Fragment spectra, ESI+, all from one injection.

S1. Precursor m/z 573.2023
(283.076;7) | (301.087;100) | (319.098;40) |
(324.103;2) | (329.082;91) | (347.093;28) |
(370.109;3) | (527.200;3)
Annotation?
Unknown. Retention 192 s.

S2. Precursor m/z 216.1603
(84.082;22) C5H10N+ | (85.066;100) C5H9O+ | (102.092;24) C5H12NO+ |
(114.092;7) C6H12NO+ | (128.071;5) C6H10NO2+ | (198.150;7) C11H20NO2+ |
(216.160;21) C11H22NO3+ (precursor)
Annotation?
Ion C11H22NO3+, likely [M+H]+ of C11H21NO3; structure open. Retention 192 s.

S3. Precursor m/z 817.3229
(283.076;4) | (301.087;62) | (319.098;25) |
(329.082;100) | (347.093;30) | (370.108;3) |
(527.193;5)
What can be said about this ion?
No confident match or formula. Retention 193 s.

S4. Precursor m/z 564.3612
(87.045;11) C4H7O2+ | (89.061;100) C4H9O2+ (piece *CCOCCO) | (131.071;4) C6H11O3+ |
(133.087;64) C6H13O3+ (piece *CCOCCOCCO) | (175.097;2) C8H15O4+ | (177.113;19) C8H17O4+ (piece *CCOCCOCCOCCO) |
(221.139;3) C10H21O5+ (piece *CCOCCOCCOCCOCCO) | (547.334;7) C24H51O13+
Best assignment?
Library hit: dodecaethylene glycol; C24H50O13; [M+NH4]+; OCCOCCOCCOCCOCCOCCOCCOCCOCCOCCOCCOCCO. Belongs to Organic oxygen compounds > Organooxygen compounds. Retention 193 s.

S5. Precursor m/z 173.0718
(95.086;2) | (97.066;2) | (99.081;1) |
(101.060;1) | (109.102;1) | (115.076;1) |
(118.066;3) C8H8N+ | (122.020;1) | (128.050;2) C9H6N+ |
(130.066;4) C9H8N+ | (131.061;1) C8H7N2+ | (131.127;1) |
(145.077;10) C9H9N2+ | (146.061;14) C9H8NO+ | (150.015;1) |
(155.061;2) C10H7N2+ | (156.045;10) C10H6NO+ | (173.072;100) C10H9N2O+ (precursor)
Which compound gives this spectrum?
Ion formula C10H9N2O+; adduct and structure open. Retention 195 s.

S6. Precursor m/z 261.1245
(91.055;3) | (98.061;16) C5H8NO+ | (107.050;20) C7H7O+ |
(113.072;3) C5H9N2O+ | (119.050;5) C8H7O+ | (136.076;100) C8H10NO+ |
(147.045;5) C9H7O2+ | (154.074;6) | (155.082;13) C7H11N2O2+ |
(188.108;3) C12H14NO+ | (233.129;10) C13H17N2O2+ | (243.113;2) |
(261.124;98) C14H17N2O3+ (precursor)
Best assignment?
Formula C14H16N2O3, ion [M+H]+. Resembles cyclo(tyrosyl-prolyl) (O=C1C(Cc2ccc(O)cc2)N=C(O)C2CCCN12) but not peak for peak; possibly an isomer. Belongs to Organic acids and derivatives > Carboxylic acids and derivatives. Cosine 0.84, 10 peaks. Retention 199 s.

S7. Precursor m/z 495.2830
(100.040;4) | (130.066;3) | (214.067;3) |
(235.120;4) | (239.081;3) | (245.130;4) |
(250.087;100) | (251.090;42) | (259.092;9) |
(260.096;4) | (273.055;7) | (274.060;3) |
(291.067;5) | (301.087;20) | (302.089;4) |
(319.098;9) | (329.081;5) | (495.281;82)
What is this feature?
Unassigned. Retention 203 s.

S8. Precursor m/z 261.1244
(98.061;12) C5H8NO+ | (107.050;15) C7H7O+ | (119.050;2) |
(136.076;61) C8H10NO+ | (147.045;4) C9H7O2+ | (154.074;4) |
(155.082;10) C7H11N2O2+ | (169.077;3) C11H9N2+ | (183.092;27) C12H11N2+ |
(195.092;5) C13H11N2+ | (197.108;15) C13H13N2+ | (199.087;3) C12H11N2O+ |
(207.092;3) C14H11N2+ | (213.103;3) C13H13N2O+ | (225.103;36) C14H13N2O+ |
(233.129;6) C13H17N2O2+ | (243.114;29) C14H15N2O2+ | (261.124;100) C14H17N2O3+ (precursor)
Identity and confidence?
Ion formula C14H17N2O3+; adduct and structure open. Retention 206 s.

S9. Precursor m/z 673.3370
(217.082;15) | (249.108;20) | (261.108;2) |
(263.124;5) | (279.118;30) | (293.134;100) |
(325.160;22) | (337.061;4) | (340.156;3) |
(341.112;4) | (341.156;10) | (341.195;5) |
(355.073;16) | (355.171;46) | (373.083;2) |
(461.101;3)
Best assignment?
No annotation. Retention 210 s.

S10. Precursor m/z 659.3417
(120.081;38) C8H10N+ | (141.103;42) C7H13N2O+ | (169.098;41) C8H13N2O2+ |
(183.113;8) C9H15N2O2+ | (199.109;40) C9H15N2O3+ | (217.134;13) C13H17N2O+ |
(227.103;64) C10H15N2O4+ | (229.119;23) C10H17N2O4+ | (245.132;10) |
(247.131;6) | (293.134;17) C23H17+ | (298.157;8) C17H20N3O2+ |
(316.166;10) C17H22N3O3+ | (327.179;16) | (344.183;100) C15H26N3O6+ |
(355.171;7) C25H23O2+ | (491.253;16) C24H35N4O7+ | (659.343;37) C32H47N6O9+ (precursor)
Annotation?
Ion C32H47N6O9+, likely [M+H]+ of C32H46N6O9; structure open. Class: Carboxylic acids and derivatives. Retention 212 s.
Ranked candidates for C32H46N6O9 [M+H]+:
  CC(N)C(=O)N1CCCC1C(=O)NC(Cc1ccccc1)C(=O)N1CCCC1C(=O)NC(CCC(=O)O)C(=O)NC(C(=O)O)C(C)C (in silico): 0.23
  none of these: 0.77

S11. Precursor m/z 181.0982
(93.071;2) C7H9+ | (107.086;2) C8H11+ | (111.056;2) C5H7N2O+ |
(111.092;2) C6H11N2+ | (121.102;10) | (123.045;2) C7H7O2+ |
(123.081;26) C8H11O+ | (125.072;11) C6H9N2O+ | (135.117;2) |
(139.051;4) C6H7N2O2+ | (139.087;4) C7H11N2O+ | (151.073;5) |
(153.103;6) C8H13N2O+ | (153.139;5) | (163.087;10) C9H11N2O+ |
(163.112;3) | (163.124;2) | (181.098;100) C9H13N2O2+ (precursor)
Annotation?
Ion formula C9H13N2O2+; adduct and structure open. Retention 213 s.

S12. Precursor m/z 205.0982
(84.082;2) C5H10N+ | (94.030;18) C5H4NO+ | (110.061;3) C6H8NO+ |
(120.081;5) C8H10N+ | (134.097;2) C9H12N+ | (145.085;3) |
(146.061;3) C9H8NO+ | (149.035;3) C7H5N2O2+ | (159.101;3) |
(163.051;7) C8H7N2O2+ | (163.112;2) | (170.126;4) |
(177.067;4) C9H9N2O2+ | (177.103;5) C10H13N2O+ | (187.088;3) C11H11N2O+ |
(188.071;5) C11H10NO2+ | (190.074;4) C10H10N2O2+• | (205.098;100) C11H13N2O2+ (precursor)
What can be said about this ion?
Ion C11H13N2O2+, likely [M+H]+ of C11H12N2O2; structure open. Retention 213 s.

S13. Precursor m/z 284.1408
(125.071;2) C6H9N2O+ | (130.066;100) C9H8N+ indolylmethyl (quinolinium) | (132.081;6) C9H10N+ (piece *Cc1c[nH]c2ccccc12) |
(159.092;3) C10H11N2+ tryptophan immonium | (170.060;12) C11H8NO+ | (284.140;13) C16H18N3O2+ (precursor)
What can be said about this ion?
C16H17N3O2, seen as [M+H]+. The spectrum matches cyclo(L-Trp-L-Pro), O=C1NC(Cc2c[nH]c3ccccc23)C(=O)N2CCCC12 (MSI level 2). (Carboxylic acids and derivatives). Retention 214 s.

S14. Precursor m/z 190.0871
(105.034;9) C7H5O+ | (112.040;3) | (115.055;2) |
(117.071;27) C9H9+ | (120.082;7) C8H10N+ | (130.066;2) |
(131.069;5) | (144.081;4) C10H10N+ | (145.065;11) C10H9O+ |
(159.056;5) | (172.076;21) C11H10NO+ | (173.060;100) C11H9O2+ |
(190.087;46) C11H12NO2+ (precursor)
Annotation?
Ion formula C11H12NO2+; adduct and structure open. Retention 214 s.

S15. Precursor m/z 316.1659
(86.097;16) C5H12N+ | (130.066;21) C9H8N+ | (134.061;9) C8H8NO+ |
(146.061;14) C9H8NO+ | (151.076;6) | (155.119;15) C8H15N2O+ |
(157.077;30) C10H9N2+ | (158.061;20) C10H8NO+ | (167.053;18) |
(171.113;30) C8H15N2O2+ | (175.087;45) C10H11N2O+ | (183.114;14) C9H15N2O2+ |
(185.073;7) | (243.150;26) C15H19N2O+ | (270.161;38) C16H20N3O+ |
(288.172;10) C16H22N3O2+ | (298.156;100) C17H20N3O2+ | (316.167;42) C17H22N3O3+ (precursor)
What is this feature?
C17H21N3O3, [M+H]+, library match (level 2). SMILES CC(C)CC1NC(=O)C2CC3(O)c4ccccc4NC3N2C1=O Regioisomers cannot be ruled out by MS2. Compound class: Organoheterocyclic compounds > Indoles and derivatives. Retention 215 s.

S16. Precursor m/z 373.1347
(113.072;54) C5H9N2O+ | (115.087;57) C5H11N2O+ | (130.066;40) C9H8N+ |
(141.066;12) C6H9N2O2+ | (160.022;8) C9H6NS+ | (183.059;80) C8H11N2OS+ |
(203.064;9) C11H11N2S+ | (211.054;69) | (228.081;27) |
(231.060;14) C12H11N2OS+ | (256.076;100) C10H14N3O3S+ | (259.054;16) C13H11N2O2S+ |
(300.118;7) C16H18N3OS+ | (312.118;6) C17H18N3OS+ | (328.113;31) C17H18N3O2S+ |
(345.139;14) C17H21N4O2S+ | (356.108;12) C18H18N3O3S+ | (373.134;7) C18H21N4O3S+ (precursor)
Annotation?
Ion C18H21N4O3S+, likely [M+H]+ of C18H20N4O3S; structure open. Class: Carboxylic acids and derivatives. Retention 217 s.

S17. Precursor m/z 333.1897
(163.073;100) C6H7N6+ | (165.089;7) C6H9N6+ | (177.089;9) C7H9N6+ |
(195.100;14) | (207.100;4) | (209.115;2) |
(225.110;35) | (239.126;12) C9H15N6O2+ | (271.152;2)
What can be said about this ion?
Ion C12H25N6O5+, likely [M+H]+ of C12H24N6O5; structure open. Retention 218 s.
Ranked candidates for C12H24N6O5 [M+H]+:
  COCN(COC)c1nc(NCO)nc(N(COC)COC)n1: 0.47
  COCNc1nc(N(CO)COC)nc(N(COC)COC)n1: 0.30
  none of these: 0.23

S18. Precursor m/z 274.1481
(79.055;8) C6H7+ | (81.071;4) C6H9+ | (85.012;3) |
(91.055;32) C7H7+ | (97.011;19) C5H5S+ | (99.027;65) C5H7S+ |
(101.043;18) C5H9S+ | (109.066;4) | (113.043;20) C6H9S+ |
(115.058;3) | (125.043;100) C7H9S+ | (143.053;91) C7H11OS+ |
(160.080;6) C7H14NOS+ | (274.148;16) C13H24NO3S+ (precursor)
Annotation?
Ion formula C13H24NO3S+; adduct and structure open. Retention 220 s.

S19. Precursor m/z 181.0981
(93.071;2) C7H9+ | (107.086;4) C8H11+ | (111.092;3) C6H11N2+ |
(121.102;6) | (123.045;2) C7H7O2+ | (123.081;22) C8H11O+ |
(125.072;27) C6H9N2O+ | (135.117;2) | (138.079;13) C7H10N2O+• |
(139.051;3) C6H7N2O2+ | (139.087;36) C7H11N2O+ | (151.073;3) |
(151.124;4) | (153.103;6) C8H13N2O+ | (153.139;3) |
(163.112;2) | (163.124;5) | (181.098;100) C9H13N2O2+ (precursor)
What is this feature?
Ion formula C9H13N2O2+; adduct and structure open. Retention 222 s.

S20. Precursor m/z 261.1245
(91.055;4) | (98.061;20) C5H8NO+ | (107.050;26) C7H7O+ |
(113.072;4) C5H9N2O+ | (119.050;3) C8H7O+ | (136.076;100) C8H10NO+ |
(147.045;6) C9H7O2+ | (154.074;6) | (155.082;17) C7H11N2O2+ |
(188.108;3) C12H14NO+ | (214.111;2) | (229.134;2) |
(231.114;3) | (233.129;11) C13H17N2O2+ | (261.124;96) C14H17N2O3+ (precursor)
Which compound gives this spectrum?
C14H16N2O3, [M+H]+: cyclo(tyrosyl-prolyl) or an isomer (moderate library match). C1CC2C(O)=NC(Cc3ccc(O)cc3)C(=O)N2C1. (Organic acids and derivatives / Carboxylic acids and derivatives). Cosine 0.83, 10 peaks. Retention 222 s.

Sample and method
Organisms in the study include: Epicoccum, Bacillus
Instrument: Q Exactive
Preparation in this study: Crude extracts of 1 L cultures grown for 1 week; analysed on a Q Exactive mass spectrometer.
Sample metadata: material: crude extract of culture; time: 1 week
Title: Florida Citrus Strains crude extracts - 02212020
Accession: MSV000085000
